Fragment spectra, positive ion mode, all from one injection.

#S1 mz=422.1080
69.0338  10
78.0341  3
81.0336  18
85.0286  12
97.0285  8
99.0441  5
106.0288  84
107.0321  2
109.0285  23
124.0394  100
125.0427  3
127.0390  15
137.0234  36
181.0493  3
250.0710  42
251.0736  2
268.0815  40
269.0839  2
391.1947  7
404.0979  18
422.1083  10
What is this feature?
The ion is C19H20NO10+. Estimated probability 1.00. Retention time: 2.5 min.
Peak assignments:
422.1083 C19H20NO10+ (precursor)
404.0979 C19H18NO9+ (loss of H2O)
268.0815 C12H14NO6+ (loss of C7H6O4)
250.0710 C12H12NO5+ (loss of C7H8O5)
137.0234 C7H5O3+
127.0390 C6H7O3+
124.0394 C6H6NO2+
109.0285 C6H5O2+
106.0288 C6H4NO+
99.0441 C5H7O2+
97.0285 C5H5O2+
85.0286 C4H5O2+
81.0336 C5H5O+
69.0338 C4H5O+

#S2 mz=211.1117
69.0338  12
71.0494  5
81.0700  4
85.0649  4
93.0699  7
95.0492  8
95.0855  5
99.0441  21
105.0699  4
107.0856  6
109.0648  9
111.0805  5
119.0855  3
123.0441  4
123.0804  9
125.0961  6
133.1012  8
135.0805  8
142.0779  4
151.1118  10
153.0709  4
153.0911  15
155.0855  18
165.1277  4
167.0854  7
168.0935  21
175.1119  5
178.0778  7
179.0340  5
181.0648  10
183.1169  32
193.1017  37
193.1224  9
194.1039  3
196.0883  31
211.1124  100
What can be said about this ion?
The ion is C15H15O+. Estimated probability 0.98. Retention time: 2.6 min.
Peak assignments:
211.1124 C15H15O+ (precursor)
196.0883 C14H12O+•
193.1017 C15H13+ (loss of H2O)
183.1169 C14H15+ (loss of CO)
181.0648 C13H9O+ (loss of C2H6)
178.0778 C14H10+•
168.0935 C13H12+•
167.0854 C13H11+ (loss of C2H4O)
155.0855 C12H11+ (loss of C3H4O)
153.0709 C12H9+ (loss of C3H6O)
119.0855 C9H11+ (loss of C6H4O)
111.0805 C7H11O+ (loss of C8H4)
109.0648 C7H9O+ (loss of C8H6)
107.0856 C8H11+ (loss of C7H4O)
105.0699 C8H9+ (loss of C7H6O)
95.0855 C7H11+ (loss of C8H4O)
95.0492 C6H7O+ (loss of C9H8)
93.0699 C7H9+ (loss of C8H6O)
85.0649 C5H9O+ (loss of C10H6)
81.0700 C6H9+ (loss of C9H6O)
71.0494 C4H7O+ (loss of C11H8)
69.0338 C4H5O+ (loss of C11H10)

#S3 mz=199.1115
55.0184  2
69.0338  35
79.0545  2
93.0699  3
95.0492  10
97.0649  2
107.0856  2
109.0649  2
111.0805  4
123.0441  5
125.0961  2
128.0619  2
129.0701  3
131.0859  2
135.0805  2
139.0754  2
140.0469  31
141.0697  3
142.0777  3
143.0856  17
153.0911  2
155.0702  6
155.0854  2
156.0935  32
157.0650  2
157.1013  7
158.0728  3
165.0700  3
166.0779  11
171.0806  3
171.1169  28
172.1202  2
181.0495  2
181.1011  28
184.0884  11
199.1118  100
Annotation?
The ion is C14H15O+. Estimated probability 1.00. Retention time: 2.6 min.
Peak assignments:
199.1118 C14H15O+ (precursor)
184.0884 C13H12O+•
181.1011 C14H13+ (loss of H2O)
171.1169 C13H15+ (loss of CO)
171.0806 C12H11O+ (loss of C2H4)
166.0779 C13H10+•
165.0700 C13H9+ (loss of CH6O)
157.1013 C12H13+ (loss of C2H2O)
157.0650 C11H9O+ (loss of C3H6)
156.0935 C12H12+•
155.0854 C12H11+ (loss of C2H4O)
143.0856 C11H11+ (loss of C3H4O)
141.0697 C11H9+ (loss of C3H6O)
131.0859 C10H11+ (loss of C4H4O)
129.0701 C10H9+ (loss of C4H6O)
111.0805 C7H11O+ (loss of C7H4)
109.0649 C7H9O+ (loss of C7H6)
107.0856 C8H11+ (loss of C6H4O)
97.0649 C6H9O+ (loss of C8H6)
95.0492 C6H7O+ (loss of C8H8)
93.0699 C7H9+ (loss of C7H6O)
79.0545 C6H7+ (loss of C8H8O)
69.0338 C4H5O+ (loss of C10H10)
55.0184 C3H3O+ (loss of C11H12)

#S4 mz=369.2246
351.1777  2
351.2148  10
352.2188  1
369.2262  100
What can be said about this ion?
Ion C18H34NaO6+, likely [M+Na]+ of C18H34O6; structure open. Estimated probability 0.96. Retention time: 2.6 min.
Peak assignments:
369.2262 C18H34NaO6+ (precursor)
351.2148 C18H32NaO5+ (loss of H2O)

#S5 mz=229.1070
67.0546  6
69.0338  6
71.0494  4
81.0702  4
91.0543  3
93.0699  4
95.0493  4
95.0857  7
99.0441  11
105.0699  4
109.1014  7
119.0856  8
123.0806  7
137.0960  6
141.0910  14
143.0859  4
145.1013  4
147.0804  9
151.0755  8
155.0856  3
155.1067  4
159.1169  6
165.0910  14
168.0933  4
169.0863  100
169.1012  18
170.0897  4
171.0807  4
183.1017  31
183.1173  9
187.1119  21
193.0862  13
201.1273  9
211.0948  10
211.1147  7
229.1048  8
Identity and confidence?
Ion C11H17O5+, likely [M+H]+ of C11H16O5; structure open. Estimated probability 0.92. Retention time: 2.6 min.
Peak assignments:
229.1048 C11H17O5+ (precursor)
193.0862 C11H13O3+ (loss of 2 H2O)
183.1017 C10H15O3+ (loss of CH2O2)
169.0863 C9H13O3+ (loss of C2H4O2)
165.0910 C10H13O2+ (loss of CH2O2 + H2O)
151.0755 C9H11O2+ (loss of C2H6O3)
147.0804 C10H11O+ (loss of CH6O4)
141.0910 C8H13O2+ (loss of C3H4O3)
137.0960 C9H13O+ (loss of C2H4O4)
119.0856 C9H11+ (loss of C2H6O5)
109.1014 C8H13+ (loss of C3H4O5)
105.0699 C8H9+ (loss of C3H8O5)
99.0441 C5H7O2+ (loss of C6H10O3)
95.0857 C7H11+ (loss of C4H6O5)
95.0493 C6H7O+ (loss of C5H10O4)
93.0699 C7H9+ (loss of C4H8O5)
81.0702 C6H9+ (loss of C5H8O5)
69.0338 C4H5O+ (loss of C7H12O4)
67.0546 C5H7+ (loss of C6H10O5)

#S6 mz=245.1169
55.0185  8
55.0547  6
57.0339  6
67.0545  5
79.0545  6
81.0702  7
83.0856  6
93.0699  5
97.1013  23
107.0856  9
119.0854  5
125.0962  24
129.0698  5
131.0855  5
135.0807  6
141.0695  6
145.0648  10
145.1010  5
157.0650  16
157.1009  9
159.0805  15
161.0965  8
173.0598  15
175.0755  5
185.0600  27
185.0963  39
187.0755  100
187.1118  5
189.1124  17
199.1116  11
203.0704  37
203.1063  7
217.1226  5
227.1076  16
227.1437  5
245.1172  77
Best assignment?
The ion is C15H17O3+. Estimated probability 1.00. Retention time: 2.6 min.
Peak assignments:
245.1172 C15H17O3+ (precursor)
227.1076 C15H15O2+ (loss of H2O)
217.1226 C14H17O2+ (loss of CO)
203.1063 C13H15O2+ (loss of C2H2O)
203.0704 C12H11O3+ (loss of C3H6)
199.1116 C14H15O+ (loss of CH2O2)
187.1118 C13H15O+ (loss of C2H2O2)
187.0755 C12H11O2+ (loss of C3H6O)
185.0963 C13H13O+ (loss of C2H4O2)
185.0600 C12H9O2+ (loss of C3H8O)
175.0755 C11H11O2+ (loss of C4H6O)
173.0598 C11H9O2+ (loss of C4H8O)
161.0965 C11H13O+ (loss of C4H4O2)
159.0805 C11H11O+ (loss of C4H6O2)
157.1009 C12H13+ (loss of C3H4O3)
157.0650 C11H9O+ (loss of C4H8O2)
145.1010 C11H13+ (loss of C4H4O3)
145.0648 C10H9O+ (loss of C5H8O2)
141.0695 C11H9+ (loss of C4H8O3)
131.0855 C10H11+ (loss of C5H6O3)
129.0698 C10H9+ (loss of C5H8O3)
119.0854 C9H11+ (loss of C6H6O3)
107.0856 C8H11+ (loss of C7H6O3)
97.1013 C7H13+ (loss of C8H4O3)
93.0699 C7H9+ (loss of C8H8O3)
83.0856 C6H11+ (loss of C9H6O3)
81.0702 C6H9+ (loss of C9H8O3)
79.0545 C6H7+ (loss of C9H10O3)
67.0545 C5H7+ (loss of C10H10O3)
57.0339 C3H5O+ (loss of C12H12O2)
55.0547 C4H7+ (loss of C11H10O3)
55.0185 C3H3O+ (loss of C12H14O2)

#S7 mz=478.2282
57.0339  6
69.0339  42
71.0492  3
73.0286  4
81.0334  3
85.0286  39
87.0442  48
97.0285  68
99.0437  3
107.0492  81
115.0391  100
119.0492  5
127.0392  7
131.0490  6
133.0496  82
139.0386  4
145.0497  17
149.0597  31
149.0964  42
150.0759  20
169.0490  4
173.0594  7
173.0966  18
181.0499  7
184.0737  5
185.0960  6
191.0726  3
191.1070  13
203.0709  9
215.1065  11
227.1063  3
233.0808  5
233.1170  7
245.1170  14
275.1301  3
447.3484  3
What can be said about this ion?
The ion is C21H36NO11+. Estimated probability 1.00. Retention time: 2.6 min.
Peak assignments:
245.1170 C15H17O3+
233.1170 C14H17O3+
233.0808 C13H13O4+
215.1065 C14H15O2+
203.0709 C12H11O3+
191.1070 C12H15O2+
185.0960 C13H13O+
181.0499 C9H9O4+
173.0966 C12H13O+
173.0594 C11H9O2+
150.0759 C5H12NO4+
149.0964 C10H13O+
149.0597 C9H9O2+
145.0497 C6H9O4+
133.0496 C5H9O4+
131.0490 C9H7O+
127.0392 C6H7O3+
119.0492 C8H7O+
115.0391 C5H7O3+
107.0492 C7H7O+
97.0285 C5H5O2+
87.0442 C4H7O2+
85.0286 C4H5O2+
69.0339 C4H5O+
57.0339 C3H5O+

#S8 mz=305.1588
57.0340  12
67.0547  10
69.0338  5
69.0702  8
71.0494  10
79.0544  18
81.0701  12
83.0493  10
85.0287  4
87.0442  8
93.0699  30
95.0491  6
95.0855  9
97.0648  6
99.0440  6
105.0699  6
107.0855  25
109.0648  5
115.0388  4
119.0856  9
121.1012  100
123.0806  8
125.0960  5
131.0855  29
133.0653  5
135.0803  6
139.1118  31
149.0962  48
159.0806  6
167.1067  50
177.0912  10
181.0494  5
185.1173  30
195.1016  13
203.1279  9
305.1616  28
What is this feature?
Ion C14H25O7+, likely [M+H]+ of C14H24O7; structure open. Estimated probability 0.80. Retention time: 2.7 min.
Peak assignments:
305.1616 C14H25O7+ (precursor)
203.1279 C10H19O4+ (loss of C4H6O3)
195.1016 C11H15O3+ (loss of C3H10O4)
185.1173 C10H17O3+ (loss of C4H8O4)
177.0912 C11H13O2+ (loss of C3H12O5)
167.1067 C10H15O2+ (loss of C4H10O5)
159.0806 C11H11O+ (loss of C3H14O6)
149.0962 C10H13O+ (loss of C4H12O6)
139.1118 C9H15O+ (loss of C5H10O6)
133.0653 C9H9O+ (loss of C5H16O6)
131.0855 C10H11+ (loss of C4H14O7)
119.0856 C9H11+ (loss of C5H14O7)
115.0388 C5H7O3+ (loss of C9H18O4)
109.0648 C7H9O+ (loss of C7H16O6)
107.0855 C8H11+ (loss of C6H14O7)
105.0699 C8H9+
99.0440 C5H7O2+
97.0648 C6H9O+
95.0855 C7H11+
95.0491 C6H7O+
93.0699 C7H9+
87.0442 C4H7O2+
85.0287 C4H5O2+
83.0493 C5H7O+
81.0701 C6H9+
79.0544 C6H7+
71.0494 C4H7O+
69.0702 C5H9+
69.0338 C4H5O+
67.0547 C5H7+
57.0340 C3H5O+

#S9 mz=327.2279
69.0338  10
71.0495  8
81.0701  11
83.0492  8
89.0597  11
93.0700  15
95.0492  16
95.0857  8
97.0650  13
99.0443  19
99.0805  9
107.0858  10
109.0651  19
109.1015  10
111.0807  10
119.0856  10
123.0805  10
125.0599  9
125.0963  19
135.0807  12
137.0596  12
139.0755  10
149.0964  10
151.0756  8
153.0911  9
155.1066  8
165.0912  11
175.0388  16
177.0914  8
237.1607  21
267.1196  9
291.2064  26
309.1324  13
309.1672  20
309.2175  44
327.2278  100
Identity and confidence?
Tentative composition C17H31N2O4+. Estimated probability 0.60. Retention time: 2.8 min.
Peak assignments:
327.2278 C17H31N2O4+ (precursor)
309.2175 C17H29N2O3+ (loss of H2O)
291.2064 C17H27N2O2+ (loss of 2 H2O)
237.1607 C13H21N2O2+ (loss of C4H10O2)
177.0914 C11H13O2+ (loss of C6H18N2O2)
175.0388 C10H7O3+ (loss of C7H24N2O)
165.0912 C10H13O2+ (loss of C7H18N2O2)
155.1066 C9H15O2+ (loss of C8H16N2O2)
153.0911 C9H13O2+ (loss of C8H18N2O2)
151.0756 C9H11O2+ (loss of C8H20N2O2)
149.0964 C10H13O+ (loss of C7H18N2O3)
139.0755 C8H11O2+ (loss of C9H20N2O2)
137.0596 C8H9O2+ (loss of C9H22N2O2)
125.0599 C7H9O2+
119.0856 C9H11+
111.0807 C7H11O+
109.1015 C8H13+
109.0651 C7H9O+
107.0858 C8H11+
99.0805 C6H11O+
99.0443 C5H7O2+
97.0650 C6H9O+
95.0857 C7H11+
95.0492 C6H7O+
93.0700 C7H9+
83.0492 C5H7O+
81.0701 C6H9+
71.0495 C4H7O+
69.0338 C4H5O+

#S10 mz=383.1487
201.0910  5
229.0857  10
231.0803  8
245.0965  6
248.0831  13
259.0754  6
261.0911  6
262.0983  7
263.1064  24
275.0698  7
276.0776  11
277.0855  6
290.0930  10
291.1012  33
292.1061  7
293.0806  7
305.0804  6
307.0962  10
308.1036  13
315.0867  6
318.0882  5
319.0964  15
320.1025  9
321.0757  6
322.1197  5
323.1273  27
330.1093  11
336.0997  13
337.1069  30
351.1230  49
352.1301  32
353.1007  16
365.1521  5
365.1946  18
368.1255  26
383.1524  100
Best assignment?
The ion is C22H23O6+. Estimated probability 1.00. Retention time: 2.8 min.
Peak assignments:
383.1524 C22H23O6+ (precursor)
368.1255 C21H20O6+•
353.1007 C20H17O6+ (loss of C2H6)
352.1301 C21H20O5+•
351.1230 C21H19O5+ (loss of CH4O)
337.1069 C20H17O5+ (loss of C2H6O)
336.0997 C20H16O5+•
330.1093 C18H18O6+•
323.1273 C20H19O4+ (loss of C2H4O2)
321.0757 C19H13O5+ (loss of C3H10O)
319.0964 C20H15O4+ (loss of C2H8O2)
315.0867 C17H15O6+ (loss of C5H8)
308.1036 C19H16O4+•
307.0962 C19H15O4+ (loss of C3H8O2)
305.0804 C19H13O4+ (loss of C3H10O2)
293.0806 C18H13O4+ (loss of C4H10O2)
291.1012 C19H15O3+ (loss of C3H8O3)
290.0930 C19H14O3+•
277.0855 C18H13O3+ (loss of C4H10O3)
276.0776 C18H12O3+•
263.1064 C18H15O2+ (loss of C4H8O4)
262.0983 C18H14O2+•
261.0911 C18H13O2+ (loss of C4H10O4)
248.0831 C17H12O2+•
245.0965 C18H13O+ (loss of C4H10O5)
231.0803 C17H11O+ (loss of C5H12O5)
229.0857 C14H13O3+ (loss of C8H10O3)
201.0910 C13H13O2+ (loss of C9H10O4)

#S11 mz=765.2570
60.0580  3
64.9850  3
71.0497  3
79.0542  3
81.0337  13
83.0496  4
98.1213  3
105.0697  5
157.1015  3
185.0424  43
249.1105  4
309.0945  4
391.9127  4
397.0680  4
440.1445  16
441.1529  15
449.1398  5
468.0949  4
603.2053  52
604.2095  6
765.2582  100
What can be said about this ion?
Formula C34H46O18, ion [M+Na]+. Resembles Eleutheroside E (COc1cc(C2OCC3C(c4cc(OC)c(OC5OC(CO)C(O)C(O)C5O)c(OC)c4)OCC23)cc(OC)c1OC1OC(CO)C(O)C(O)C1O) but not peak for peak; possibly an isomer. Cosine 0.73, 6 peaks. Retention time: 2.8 min.
Peak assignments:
765.2582 C34H46NaO18+ (precursor)
603.2053 C28H36NaO13+ (loss of C6H10O5)
441.1529 C22H26NaO8+
440.1445 C22H25NaO8+•
185.0424 C6H10NaO5+

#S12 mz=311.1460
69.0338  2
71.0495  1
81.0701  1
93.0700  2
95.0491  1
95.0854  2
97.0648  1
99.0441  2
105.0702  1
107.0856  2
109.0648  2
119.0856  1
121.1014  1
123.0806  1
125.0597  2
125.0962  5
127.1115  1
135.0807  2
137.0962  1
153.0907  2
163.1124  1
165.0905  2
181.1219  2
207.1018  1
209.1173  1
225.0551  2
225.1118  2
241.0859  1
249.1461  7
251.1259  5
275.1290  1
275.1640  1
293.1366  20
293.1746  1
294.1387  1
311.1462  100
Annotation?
Ion C14H24NaO6+, likely [M+Na]+ of C14H24O6; structure open. Estimated probability 0.94. Retention time: 2.8 min.
Peak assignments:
311.1462 C14H24NaO6+ (precursor)
293.1366 C14H22NaO5+ (loss of H2O)
251.1259 C12H20NaO4+ (loss of C2H4O2)
249.1461 C13H22NaO3+ (loss of CH2O3)
225.1118 C12H17O4+ (loss of C2H7NaO2)
209.1173 C12H17O3+ (loss of C2H7NaO3)
207.1018 C12H15O3+ (loss of C2H9NaO3)
181.1219 C11H17O2+ (loss of C3H7NaO4)
165.0905 C10H13O2+ (loss of C4H11NaO4)
163.1124 C11H15O+ (loss of C3H9NaO5)
153.0907 C9H13O2+ (loss of C5H11NaO4)
137.0962 C9H13O+ (loss of C5H11NaO5)
127.1115 C8H15O+ (loss of C6H9NaO5)
125.0597 C7H9O2+ (loss of C7H15NaO4)
119.0856 C9H11+ (loss of C5H13NaO6)
109.0648 C7H9O+
107.0856 C8H11+
105.0702 C8H9+
99.0441 C5H7O2+
97.0648 C6H9O+
95.0854 C7H11+
95.0491 C6H7O+
93.0700 C7H9+
81.0701 C6H9+
71.0495 C4H7O+
69.0338 C4H5O+
Ranked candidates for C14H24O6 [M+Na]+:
3,10-dihydroxy-4,9-dimethyldodec-6-enedioic acid, CC(CC=CCC(C)C(O)CC(=O)O)C(O)CC(=O)O, p=27%
none of these, p=73%

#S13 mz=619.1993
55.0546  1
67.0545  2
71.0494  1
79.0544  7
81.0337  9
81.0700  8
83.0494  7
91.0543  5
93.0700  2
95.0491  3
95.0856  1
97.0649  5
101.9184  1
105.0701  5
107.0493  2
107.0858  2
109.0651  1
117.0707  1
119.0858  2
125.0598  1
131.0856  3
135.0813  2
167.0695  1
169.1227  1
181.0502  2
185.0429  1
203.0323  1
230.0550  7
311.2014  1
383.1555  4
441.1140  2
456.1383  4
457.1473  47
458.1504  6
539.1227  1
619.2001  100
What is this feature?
Ion C28H36NaO14+, likely [M+Na]+ of C28H36O14; structure open. Estimated probability 0.98. Retention time: 3.0 min.
Peak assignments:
619.2001 C28H36NaO14+ (precursor)
457.1473 C22H26NaO9+ (loss of C6H10O5)
383.1555 C15H27O11+
230.0550 C11H11NaO4+•
181.0502 C9H9O4+
131.0856 C10H11+
119.0858 C9H11+
107.0858 C8H11+
107.0493 C7H7O+
105.0701 C8H9+
97.0649 C6H9O+
95.0491 C6H7O+
93.0700 C7H9+
91.0543 C7H7+
83.0494 C5H7O+
81.0700 C6H9+
81.0337 C5H5O+
79.0544 C6H7+

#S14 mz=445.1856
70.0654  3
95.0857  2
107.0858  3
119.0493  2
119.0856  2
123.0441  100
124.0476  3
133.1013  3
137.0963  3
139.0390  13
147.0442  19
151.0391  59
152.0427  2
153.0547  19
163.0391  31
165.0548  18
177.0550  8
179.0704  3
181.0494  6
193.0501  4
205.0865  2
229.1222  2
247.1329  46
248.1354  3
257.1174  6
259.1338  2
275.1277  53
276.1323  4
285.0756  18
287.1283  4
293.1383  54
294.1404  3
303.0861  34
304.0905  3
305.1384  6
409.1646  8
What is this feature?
The ion is C24H29O8+. Likely class: Flavonoids. Estimated probability 0.97. Retention time: 3.0 min.
Peak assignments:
409.1646 C24H25O6+ (loss of 2 H2O)
305.1384 C17H21O5+ (loss of C7H8O3)
303.0861 C16H15O6+ (loss of C8H14O2)
293.1383 C16H21O5+ (loss of C8H8O3)
287.1283 C17H19O4+ (loss of C7H10O4)
285.0756 C16H13O5+ (loss of C8H16O3)
275.1277 C16H19O4+ (loss of C8H10O4)
257.1174 C16H17O3+ (loss of C8H12O5)
247.1329 C15H19O3+ (loss of C9H10O5)
181.0494 C9H9O4+
177.0550 C10H9O3+
165.0548 C9H9O3+
163.0391 C9H7O3+
153.0547 C8H9O3+
151.0391 C8H7O3+
147.0442 C9H7O2+
139.0390 C7H7O3+
123.0441 C7H7O2+

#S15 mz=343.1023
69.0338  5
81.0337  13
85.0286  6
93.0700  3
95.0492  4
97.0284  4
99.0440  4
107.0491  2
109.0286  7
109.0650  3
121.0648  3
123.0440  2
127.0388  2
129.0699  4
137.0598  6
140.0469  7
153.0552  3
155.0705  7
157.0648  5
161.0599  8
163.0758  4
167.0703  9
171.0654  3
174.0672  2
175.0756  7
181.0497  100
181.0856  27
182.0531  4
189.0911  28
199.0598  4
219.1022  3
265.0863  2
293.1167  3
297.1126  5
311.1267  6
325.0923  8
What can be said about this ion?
The ion is C15H19O9+. Estimated probability 1.00. Retention time: 3.0 min.
Peak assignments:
325.0923 C15H17O8+ (loss of H2O)
189.0911 C12H13O2+ (loss of C3H6O7)
181.0856 C10H13O3+ (loss of C5H6O6)
181.0497 C9H9O4+ (loss of C6H10O5)
175.0756 C11H11O2+ (loss of C4H8O7)
167.0703 C9H11O3+ (loss of C6H8O6)
161.0599 C10H9O2+ (loss of C5H10O7)
157.0648 C11H9O+ (loss of C4H10O8)
155.0705 C8H11O3+ (loss of C7H8O6)
137.0598 C8H9O2+
129.0699 C10H9+
109.0286 C6H5O2+
85.0286 C4H5O2+
81.0337 C5H5O+
69.0338 C4H5O+

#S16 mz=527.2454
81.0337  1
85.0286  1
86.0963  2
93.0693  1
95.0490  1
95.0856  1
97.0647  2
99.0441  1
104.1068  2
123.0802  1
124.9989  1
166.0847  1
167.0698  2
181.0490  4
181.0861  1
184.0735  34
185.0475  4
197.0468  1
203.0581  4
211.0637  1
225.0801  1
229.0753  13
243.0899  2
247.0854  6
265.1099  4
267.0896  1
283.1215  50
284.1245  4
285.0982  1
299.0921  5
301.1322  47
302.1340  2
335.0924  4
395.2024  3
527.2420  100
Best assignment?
Unknown. Retention time: 3.0 min.

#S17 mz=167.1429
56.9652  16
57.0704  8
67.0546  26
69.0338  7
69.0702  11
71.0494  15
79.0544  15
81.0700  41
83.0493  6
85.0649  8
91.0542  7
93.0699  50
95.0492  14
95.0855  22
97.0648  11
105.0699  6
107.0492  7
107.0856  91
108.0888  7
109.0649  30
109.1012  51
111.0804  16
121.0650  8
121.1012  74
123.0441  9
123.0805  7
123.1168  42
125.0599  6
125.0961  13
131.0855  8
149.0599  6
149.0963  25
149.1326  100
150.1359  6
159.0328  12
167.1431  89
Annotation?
The ion is C11H19O+. Estimated probability 1.00. Retention time: 3.0 min.
Peak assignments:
167.1431 C11H19O+ (precursor)
149.1326 C11H17+ (loss of H2O)
123.1168 C9H15+ (loss of C2H4O)
111.0804 C7H11O+ (loss of C4H8)
109.1012 C8H13+ (loss of C3H6O)
109.0649 C7H9O+ (loss of C4H10)
107.0856 C8H11+ (loss of C3H8O)
105.0699 C8H9+ (loss of C3H10O)
97.0648 C6H9O+ (loss of C5H10)
95.0855 C7H11+ (loss of C4H8O)
95.0492 C6H7O+ (loss of C5H12)
93.0699 C7H9+ (loss of C4H10O)
91.0542 C7H7+ (loss of C4H12O)
85.0649 C5H9O+ (loss of C6H10)
83.0493 C5H7O+ (loss of C6H12)
81.0700 C6H9+ (loss of C5H10O)
79.0544 C6H7+ (loss of C5H12O)
71.0494 C4H7O+ (loss of C7H12)
69.0702 C5H9+ (loss of C6H10O)
69.0338 C4H5O+ (loss of C7H14)
67.0546 C5H7+ (loss of C6H12O)
57.0704 C4H9+ (loss of C7H10O)

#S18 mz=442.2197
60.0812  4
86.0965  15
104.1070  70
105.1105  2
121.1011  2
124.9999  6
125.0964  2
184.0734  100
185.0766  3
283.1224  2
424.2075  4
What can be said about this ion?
Ion C18H37NO9P+, likely [M+H]+ of C18H36NO9P; structure open. Likely class: Glycerophospholipids. Estimated probability 0.91. Retention time: 3.1 min.
Peak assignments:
184.0734 C5H15NO4P+
124.9999 C2H6O4P+
104.1070 C5H14NO+
86.0965 C5H12N+
60.0812 C3H10N+

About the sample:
Instrument: Q Exactive
Run type: blank
Method: C18 RP-UHPLC Q Exactive positive
Dataset: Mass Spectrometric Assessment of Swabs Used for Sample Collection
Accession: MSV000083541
